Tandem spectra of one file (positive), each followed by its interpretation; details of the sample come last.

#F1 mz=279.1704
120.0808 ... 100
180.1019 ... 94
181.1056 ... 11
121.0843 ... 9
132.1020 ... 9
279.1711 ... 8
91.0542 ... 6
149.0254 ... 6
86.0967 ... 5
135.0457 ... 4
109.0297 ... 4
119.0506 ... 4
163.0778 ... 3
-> Fragment formulas: 180.1019 C10H14NO2+, 132.1020 C6H14NO2+, 120.0808 C8H10N+, 91.0542 C7H7+, 86.0967 C5H12N+. Likely formula C15H22N2O3 ([M+H]+, ion C15H23N2O3+). Likely class: Carboxylic acids and derivatives. Estimated probability 0.98. Retention 2.5 min.

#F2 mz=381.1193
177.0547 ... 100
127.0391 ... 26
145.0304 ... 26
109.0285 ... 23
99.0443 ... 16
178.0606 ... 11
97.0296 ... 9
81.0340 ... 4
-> Main product ions: 177.0547 C10H9O3+, 127.0391 C6H7O3+, 109.0285 C6H5O2+, 99.0443 C5H7O2+. Ion formula C18H21O9+; adduct and structure open. Estimated probability 0.99. Retention 3.4 min.
Chance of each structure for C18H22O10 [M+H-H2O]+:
- COc1cc(C=CC(=O)OCC2OC(O)C(O)C(OC(C)=O)C2O)ccc1O (in silico) 9%
- COc1cc(C=CC(=O)OC2C(O)OC(CO)C(O)C2OC(C)=O)ccc1O 5%
- COc1cc(C=CC(=O)OCC2OC(O)C(O)C(O)C2OC(C)=O)ccc1O (in silico) 3%
- other 83%

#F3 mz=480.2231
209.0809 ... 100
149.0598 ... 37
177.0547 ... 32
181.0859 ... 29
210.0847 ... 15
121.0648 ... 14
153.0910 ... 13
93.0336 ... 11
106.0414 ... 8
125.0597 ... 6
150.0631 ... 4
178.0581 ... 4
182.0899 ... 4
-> Main product ions: 209.0809 C11H13O4+, 181.0859 C10H13O3+, 177.0547 C10H9O3+, 153.0910 C9H13O2+, 149.0598 C9H9O2+, 121.0648 C8H9O+. Likely formula C24H30O9 ([M+NH4]+, ion C24H34NO9+). Estimated probability 0.96. Retention 2.5 min.

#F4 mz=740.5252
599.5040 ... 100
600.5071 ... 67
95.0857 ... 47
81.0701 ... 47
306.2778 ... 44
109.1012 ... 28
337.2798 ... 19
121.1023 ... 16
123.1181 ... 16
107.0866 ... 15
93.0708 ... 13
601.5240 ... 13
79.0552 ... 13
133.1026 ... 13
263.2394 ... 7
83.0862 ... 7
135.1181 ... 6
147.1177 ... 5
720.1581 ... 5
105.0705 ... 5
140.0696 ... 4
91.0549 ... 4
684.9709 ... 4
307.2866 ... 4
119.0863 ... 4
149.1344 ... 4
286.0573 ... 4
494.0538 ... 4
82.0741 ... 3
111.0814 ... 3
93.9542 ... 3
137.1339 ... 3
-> Lipid: PE 36:4 (C41H74NO8P, [M+H]+). Only the total of carbons and double bonds is known. Retention 3.4 min.

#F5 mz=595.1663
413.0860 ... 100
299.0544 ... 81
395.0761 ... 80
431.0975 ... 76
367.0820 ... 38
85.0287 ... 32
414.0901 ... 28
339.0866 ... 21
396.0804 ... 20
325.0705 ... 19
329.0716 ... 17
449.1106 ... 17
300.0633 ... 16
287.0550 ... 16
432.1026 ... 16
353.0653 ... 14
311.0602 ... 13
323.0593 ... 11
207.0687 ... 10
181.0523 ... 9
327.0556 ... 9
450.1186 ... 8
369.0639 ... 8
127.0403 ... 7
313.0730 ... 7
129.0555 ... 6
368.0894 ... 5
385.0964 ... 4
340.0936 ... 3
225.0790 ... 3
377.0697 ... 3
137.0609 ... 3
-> Fragments: 431.0975 C21H19O10+, 413.0860 C21H17O9+, 367.0820 C20H15O7+, 299.0544 C16H11O6+. Ion formula C27H31O15+; adduct and structure open. Estimated probability 1.00. Retention 2.8 min.

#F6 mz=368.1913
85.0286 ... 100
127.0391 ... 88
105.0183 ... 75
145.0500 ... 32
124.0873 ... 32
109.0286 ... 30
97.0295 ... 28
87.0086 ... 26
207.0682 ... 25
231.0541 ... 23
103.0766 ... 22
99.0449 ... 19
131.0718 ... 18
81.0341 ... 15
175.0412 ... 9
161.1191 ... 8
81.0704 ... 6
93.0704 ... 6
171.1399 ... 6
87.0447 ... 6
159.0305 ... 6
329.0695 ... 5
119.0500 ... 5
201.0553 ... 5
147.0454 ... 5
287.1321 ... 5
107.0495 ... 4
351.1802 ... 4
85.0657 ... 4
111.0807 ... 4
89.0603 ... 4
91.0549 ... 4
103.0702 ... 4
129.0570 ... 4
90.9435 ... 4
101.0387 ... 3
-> Assigned ions: 127.0391 C6H7O3+, 85.0286 C4H5O2+. Likely formula C15H26O9 ([M+NH4]+, ion C15H30NO9+). Likely class: Fatty Acyls. Estimated probability 0.95. Retention 2.9 min.
Chance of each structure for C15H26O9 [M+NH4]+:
- CCCCCCOC1OC(COC(=O)CC(=O)O)C(O)C(O)C1O (in silico) 18%
- other 82%

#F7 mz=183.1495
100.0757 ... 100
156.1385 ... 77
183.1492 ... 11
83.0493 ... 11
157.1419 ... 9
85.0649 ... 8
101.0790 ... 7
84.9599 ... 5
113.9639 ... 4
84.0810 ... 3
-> Fragment formulas: 156.1385 C9H18NO+, 100.0757 C5H10NO+. Likely formula C10H18N2O ([M+H]+, ion C10H19N2O+). Estimated probability 0.98. Retention 2.9 min.

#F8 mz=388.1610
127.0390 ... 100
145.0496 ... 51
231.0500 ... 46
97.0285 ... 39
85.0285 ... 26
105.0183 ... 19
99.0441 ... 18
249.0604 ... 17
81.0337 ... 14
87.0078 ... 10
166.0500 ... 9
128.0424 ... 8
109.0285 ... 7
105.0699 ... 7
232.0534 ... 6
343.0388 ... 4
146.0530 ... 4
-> Fragments: 231.0500 C9H11O7+, 145.0496 C6H9O4+, 127.0390 C6H7O3+. Likely formula C17H22O9 ([M+NH4]+, ion C17H26NO9+). Estimated probability 0.99. Retention 2.6 min.
Chance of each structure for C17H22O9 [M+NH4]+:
- O=C(O)CC(=O)OCC1OC(OCCc2ccccc2)C(O)C(O)C1O (in silico) 19%
- other 81%

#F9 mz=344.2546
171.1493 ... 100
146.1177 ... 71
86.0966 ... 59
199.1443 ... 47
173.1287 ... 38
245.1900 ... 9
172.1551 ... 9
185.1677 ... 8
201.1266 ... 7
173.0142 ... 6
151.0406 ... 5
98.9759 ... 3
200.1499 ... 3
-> Fragment formulas: 171.1493 C9H19N2O+, 146.1177 C7H16NO2+. Likely formula C17H33N3O4 ([M+H]+, ion C17H34N3O4+). Estimated probability 0.96. Retention 2.7 min.

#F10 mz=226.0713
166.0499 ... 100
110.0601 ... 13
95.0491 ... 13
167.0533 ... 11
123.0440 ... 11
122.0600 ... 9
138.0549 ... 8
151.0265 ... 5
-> Main product ions: 166.0499 C8H8NO3+, 123.0440 C7H7O2+, 110.0601 C6H8NO+, 95.0491 C6H7O+. Ion formula C10H12NO5+; adduct and structure open. Estimated probability 1.00. Retention 2.4 min.

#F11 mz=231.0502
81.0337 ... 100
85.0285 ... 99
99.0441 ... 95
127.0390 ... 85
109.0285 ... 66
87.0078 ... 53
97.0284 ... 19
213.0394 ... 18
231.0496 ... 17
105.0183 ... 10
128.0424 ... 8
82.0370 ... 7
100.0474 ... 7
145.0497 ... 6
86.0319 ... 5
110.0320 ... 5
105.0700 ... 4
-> Fragment formulas: 127.0390 C6H7O3+, 109.0285 C6H5O2+, 99.0441 C5H7O2+, 87.0078 C3H3O3+, 85.0285 C4H5O2+, 81.0337 C5H5O+. Ion formula C9H11O7+; adduct and structure open. Estimated probability 0.99. Retention 2.7 min.

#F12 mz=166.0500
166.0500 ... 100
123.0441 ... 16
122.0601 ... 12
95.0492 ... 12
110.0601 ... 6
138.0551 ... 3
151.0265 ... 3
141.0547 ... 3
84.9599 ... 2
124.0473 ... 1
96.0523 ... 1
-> Fragment formulas: 123.0441 C7H7O2+, 122.0601 C7H8NO+, 95.0492 C6H7O+. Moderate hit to Coixol, COc1ccc2[nH]c(=O)oc2c1; C8H7NO3 as [M+H]+. The formula is firmer than the structure. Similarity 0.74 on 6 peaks. Co-elutes with F10, which gives this ion as a fragment: possibly formed in the source. Retention 2.4 min.

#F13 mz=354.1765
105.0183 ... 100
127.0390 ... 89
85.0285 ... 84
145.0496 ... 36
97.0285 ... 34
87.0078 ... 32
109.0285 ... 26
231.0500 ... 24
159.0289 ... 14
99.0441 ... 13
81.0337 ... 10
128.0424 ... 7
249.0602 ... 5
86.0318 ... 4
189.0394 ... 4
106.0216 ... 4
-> Fragment formulas: 127.0390 C6H7O3+, 105.0183 C3H5O4+. Likely formula C14H24O9 ([M+NH4]+, ion C14H28NO9+). Estimated probability 1.00. Retention 2.5 min.
Chance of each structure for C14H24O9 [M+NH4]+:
- CC(C)CCOC1OC(COC(=O)CC(=O)O)C(O)C(O)C1O (in silico) 7%
- CCCCCOC1OC(COC(=O)CC(=O)O)C(O)C(O)C1O (in silico) 5%
- other 88%

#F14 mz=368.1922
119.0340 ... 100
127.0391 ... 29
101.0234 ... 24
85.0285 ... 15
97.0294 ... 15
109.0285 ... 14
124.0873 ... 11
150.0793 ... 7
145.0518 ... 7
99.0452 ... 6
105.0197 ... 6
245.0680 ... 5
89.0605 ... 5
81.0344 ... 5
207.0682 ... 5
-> Fragment formulas: 127.0391 C6H7O3+, 119.0340 C4H7O4+, 109.0285 C6H5O2+, 101.0234 C4H5O3+, 89.0605 C4H9O2+, 85.0285 C4H5O2+. Likely formula C15H26O9 ([M+NH4]+, ion C15H30NO9+). Estimated probability 0.94. Retention 3.0 min.

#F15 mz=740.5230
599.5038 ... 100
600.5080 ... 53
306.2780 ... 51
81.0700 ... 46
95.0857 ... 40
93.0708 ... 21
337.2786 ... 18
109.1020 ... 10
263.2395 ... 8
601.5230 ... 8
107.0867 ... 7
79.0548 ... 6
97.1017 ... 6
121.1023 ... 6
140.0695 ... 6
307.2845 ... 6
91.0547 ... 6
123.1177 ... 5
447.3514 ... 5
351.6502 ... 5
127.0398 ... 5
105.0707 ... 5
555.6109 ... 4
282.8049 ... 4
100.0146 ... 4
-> phosphatidylethanolamine; PE 36:4; C41H74NO8P; [M+H]+. Retention 3.3 min.

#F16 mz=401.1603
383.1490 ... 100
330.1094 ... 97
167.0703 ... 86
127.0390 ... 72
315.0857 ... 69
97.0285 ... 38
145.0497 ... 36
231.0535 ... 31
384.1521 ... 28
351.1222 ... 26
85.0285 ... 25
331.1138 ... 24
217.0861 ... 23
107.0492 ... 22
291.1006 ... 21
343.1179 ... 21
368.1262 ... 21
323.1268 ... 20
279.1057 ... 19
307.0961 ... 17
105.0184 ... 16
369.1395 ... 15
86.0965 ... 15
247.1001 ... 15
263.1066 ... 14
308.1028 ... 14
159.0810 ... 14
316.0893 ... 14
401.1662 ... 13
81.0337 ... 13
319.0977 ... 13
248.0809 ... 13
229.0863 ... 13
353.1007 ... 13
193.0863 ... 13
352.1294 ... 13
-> Fragment formulas: 383.1490 C22H23O6+, 167.0703 C9H11O3+. Formula only (level 4): C22H24O7, [M+H]+. Retention 2.4 min.

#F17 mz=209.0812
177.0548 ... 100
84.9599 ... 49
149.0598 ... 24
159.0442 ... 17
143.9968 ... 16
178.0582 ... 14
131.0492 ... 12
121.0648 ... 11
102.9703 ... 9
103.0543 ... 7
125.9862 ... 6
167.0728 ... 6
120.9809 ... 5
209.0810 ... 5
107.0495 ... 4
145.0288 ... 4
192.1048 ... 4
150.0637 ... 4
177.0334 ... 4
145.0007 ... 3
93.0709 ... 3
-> Fragment formulas: 177.0548 C10H9O3+, 159.0442 C10H7O2+, 149.0598 C9H9O2+, 131.0492 C9H7O+. Ion formula C11H13O4+; adduct and structure open. Estimated probability 0.95. Retention 3.2 min.
Chance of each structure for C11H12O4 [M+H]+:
- Sinapaldehyde, COc1cc(C=CC=O)cc(OC)c1O 8%
- Methyl ferulate, COC(=O)C=Cc1ccc(O)c(OC)c1 8%
- other 84%

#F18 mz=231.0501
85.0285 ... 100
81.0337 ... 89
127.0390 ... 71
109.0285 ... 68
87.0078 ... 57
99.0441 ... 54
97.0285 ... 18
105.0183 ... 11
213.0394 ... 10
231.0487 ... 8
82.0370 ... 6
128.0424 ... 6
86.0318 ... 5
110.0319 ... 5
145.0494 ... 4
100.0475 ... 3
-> Fragment formulas: 85.0285 C4H5O2+, 81.0337 C5H5O+. Ion formula C9H11O7+; adduct and structure open. Estimated probability 0.99. Retention 2.5 min.

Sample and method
Organism or sample type: Zea mays with Bacillus subtilis
Mass spectrometer: Q-Exactive
Preparation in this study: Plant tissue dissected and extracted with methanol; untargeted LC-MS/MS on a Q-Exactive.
Material: corn plant tissue
Extract: methanol
Treatment: Bacillus subtilis inoculation
Project: Corn-Bacillus Interaction V
